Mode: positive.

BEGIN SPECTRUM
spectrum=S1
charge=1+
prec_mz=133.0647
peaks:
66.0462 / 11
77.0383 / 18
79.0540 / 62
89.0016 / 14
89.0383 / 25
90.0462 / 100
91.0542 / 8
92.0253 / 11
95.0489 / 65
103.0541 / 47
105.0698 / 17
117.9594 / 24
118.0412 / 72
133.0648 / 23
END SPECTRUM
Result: Composition C9H9O+; not identified further. Class: Phenol ethers. May be an in-source fragment. RT = 9.4 min.
Peaks:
133.0648 = C9H9O+ (precursor)
118.0412 = C8H6O+•
105.0698 = C8H9+ (loss of CO)
103.0541 = C8H7+ (loss of CH2O)
95.0489 = C6H7O+ (loss of C3H2)
92.0253 = C6H4O+•
91.0542 = C7H7+ (loss of C2H2O)
90.0462 = C7H6+•
89.0383 = C7H5+ (loss of C2H4O)
79.0540 = C6H7+ (loss of C3H2O)
77.0383 = C6H5+ (loss of C3H4O)

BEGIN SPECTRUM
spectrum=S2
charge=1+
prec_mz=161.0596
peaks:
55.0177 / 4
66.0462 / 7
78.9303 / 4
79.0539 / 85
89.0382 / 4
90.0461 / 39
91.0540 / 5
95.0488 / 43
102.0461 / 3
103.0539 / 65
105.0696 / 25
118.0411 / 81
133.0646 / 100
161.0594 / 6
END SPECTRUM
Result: Composition C10H9O2+; not identified further. May be an in-source fragment. RT = 9.4 min.
Peaks:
161.0594 = C10H9O2+ (precursor)
133.0646 = C9H9O+ (loss of CO)
118.0411 = C8H6O+•
105.0696 = C8H9+ (loss of C2O2)
103.0539 = C8H7+ (loss of C2H2O2)
95.0488 = C6H7O+ (loss of C4H2O)
91.0540 = C7H7+ (loss of C3H2O2)
90.0461 = C7H6+•
79.0539 = C6H7+ (loss of C4H2O2)

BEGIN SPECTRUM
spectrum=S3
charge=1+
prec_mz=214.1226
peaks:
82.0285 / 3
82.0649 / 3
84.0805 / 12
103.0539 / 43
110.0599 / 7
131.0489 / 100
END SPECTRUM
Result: Likely formula C14H15NO ([M+H]+, ion C14H16NO+). RT = 9.4 min.
Peaks:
131.0489 = C9H7O+ (loss of C5H9N)
110.0599 = C6H8NO+ (loss of C8H8)
103.0539 = C8H7+ (loss of C6H9NO)
84.0805 = C5H10N+ (loss of C9H6O)
Possible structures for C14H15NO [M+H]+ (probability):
1-(3,4-dihydro-2H-pyridin-1-yl)-3-phenylprop-2-en-1-one, O=C(C=Cc1ccccc1)N1C=CCCC1 0.13
N-pent-4-ynyl-3-phenylprop-2-enamide, C#CCCCNC(=O)C=Cc1ccccc1 0.04
not listed 0.83

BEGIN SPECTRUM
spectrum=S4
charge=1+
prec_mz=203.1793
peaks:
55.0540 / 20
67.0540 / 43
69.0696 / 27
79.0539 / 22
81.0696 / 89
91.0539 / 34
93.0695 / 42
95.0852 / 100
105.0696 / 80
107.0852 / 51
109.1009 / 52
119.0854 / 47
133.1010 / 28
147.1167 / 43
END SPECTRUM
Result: Composition C15H23+; not identified further. RT = 9.5 min.
Peaks:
147.1167 = C11H15+ (loss of C4H8)
133.1010 = C10H13+ (loss of C5H10)
119.0854 = C9H11+ (loss of C6H12)
109.1009 = C8H13+ (loss of C7H10)
107.0852 = C8H11+ (loss of C7H12)
105.0696 = C8H9+ (loss of C7H14)
95.0852 = C7H11+ (loss of C8H12)
93.0695 = C7H9+ (loss of C8H14)
91.0539 = C7H7+ (loss of C8H16)
81.0696 = C6H9+ (loss of C9H14)
79.0539 = C6H7+ (loss of C9H16)
69.0696 = C5H9+ (loss of C10H14)
67.0540 = C5H7+ (loss of C10H16)
55.0540 = C4H7+ (loss of C11H16)

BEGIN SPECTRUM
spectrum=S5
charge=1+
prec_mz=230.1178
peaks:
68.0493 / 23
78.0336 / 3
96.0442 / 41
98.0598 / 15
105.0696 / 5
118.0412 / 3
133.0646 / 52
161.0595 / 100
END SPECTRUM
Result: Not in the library, but it fragments like Piperlotine A (COc1ccc(C=CC(=O)N2CCCC2)cc1) offset by -2.0157 = -H2. That gives C14H15NO2 ([M+H]+). Likely change: two fewer hydrogens (one more ring or double bond). The scaffold is a hypothesis. RT = 9.5 min.
Peaks:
161.0595 = C10H9O2+ (loss of C4H7N)
133.0646 = C9H9O+ (loss of C5H7NO)
105.0696 = C8H9+ (loss of C6H7NO2)
98.0598 = C5H8NO+ (loss of C9H8O)
96.0442 = C5H6NO+ (loss of C9H10O)
68.0493 = C4H6N+ (loss of C10H10O2)

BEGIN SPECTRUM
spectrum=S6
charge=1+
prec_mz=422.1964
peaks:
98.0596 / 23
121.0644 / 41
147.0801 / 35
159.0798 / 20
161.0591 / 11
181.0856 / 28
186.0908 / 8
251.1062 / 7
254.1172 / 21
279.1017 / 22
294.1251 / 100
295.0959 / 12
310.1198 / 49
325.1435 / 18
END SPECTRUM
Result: Best ion formula, uncertain: C25H28NO5+. RT = 9.6 min.
Peaks:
325.1435 = C20H21O4+ (loss of C5H7NO)
310.1198 = C19H18O4+•
295.0959 = C18H15O4+ (loss of C7H13NO)
294.1251 = C19H18O3+•
279.1017 = C18H15O3+ (loss of C7H13NO2)
254.1172 = C16H16NO2+ (loss of C9H12O3)
251.1062 = C17H15O2+ (loss of C8H13NO3)
186.0908 = C12H12NO+
181.0856 = C10H13O3+
161.0591 = C10H9O2+
159.0798 = C11H11O+
147.0801 = C10H11O+
121.0644 = C8H9O+
98.0596 = C5H8NO+

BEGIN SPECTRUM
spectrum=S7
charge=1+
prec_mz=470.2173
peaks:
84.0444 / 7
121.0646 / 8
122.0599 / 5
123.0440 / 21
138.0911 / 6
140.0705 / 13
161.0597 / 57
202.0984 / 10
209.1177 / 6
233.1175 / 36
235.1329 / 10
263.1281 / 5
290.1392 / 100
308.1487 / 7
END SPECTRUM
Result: Best ion formula, uncertain: C26H32NO7+. RT = 9.6 min.
Peaks:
308.1487 = C16H22NO5+ (loss of C10H10O2)
290.1392 = C16H20NO4+ (loss of C10H12O3)
263.1281 = C15H19O4+
235.1329 = C14H19O3+
233.1175 = C14H17O3+
209.1177 = C12H17O3+
161.0597 = C10H9O2+
140.0705 = C7H10NO2+
138.0911 = C8H12NO+
123.0440 = C7H7O2+
122.0599 = C7H8NO+
121.0646 = C8H9O+
84.0444 = C4H6NO+

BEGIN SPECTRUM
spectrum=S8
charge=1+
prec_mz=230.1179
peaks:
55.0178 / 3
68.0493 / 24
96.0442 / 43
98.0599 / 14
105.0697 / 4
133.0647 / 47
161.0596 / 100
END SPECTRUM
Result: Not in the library, but it fragments like Piperlotine A (COc1ccc(C=CC(=O)N2CCCC2)cc1) offset by -2.0157 = -H2. That gives C14H15NO2 ([M+H]+). Most simply two fewer hydrogens (one more ring or double bond), position undetermined. The scaffold is a hypothesis. RT = 9.6 min.
Peaks:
161.0596 = C10H9O2+ (loss of C4H7N)
133.0647 = C9H9O+ (loss of C5H7NO)
105.0697 = C8H9+ (loss of C6H7NO2)
98.0599 = C5H8NO+ (loss of C9H8O)
96.0442 = C5H6NO+ (loss of C9H10O)
68.0493 = C4H6N+ (loss of C10H10O2)
55.0178 = C3H3O+ (loss of C11H13NO)

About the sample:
Sample origin: Piper
MS platform: Orbitrap ID-X
Preparation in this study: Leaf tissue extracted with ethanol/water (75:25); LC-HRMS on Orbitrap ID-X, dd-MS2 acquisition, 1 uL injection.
Sample: method: LC-HRMS Orbitrap ID-X, dd-MS2, 1 uL injection; material: leaf; extract: ethanol/water 75:25
Dataset: Piper Plants LC-HRMS Screening
Tags: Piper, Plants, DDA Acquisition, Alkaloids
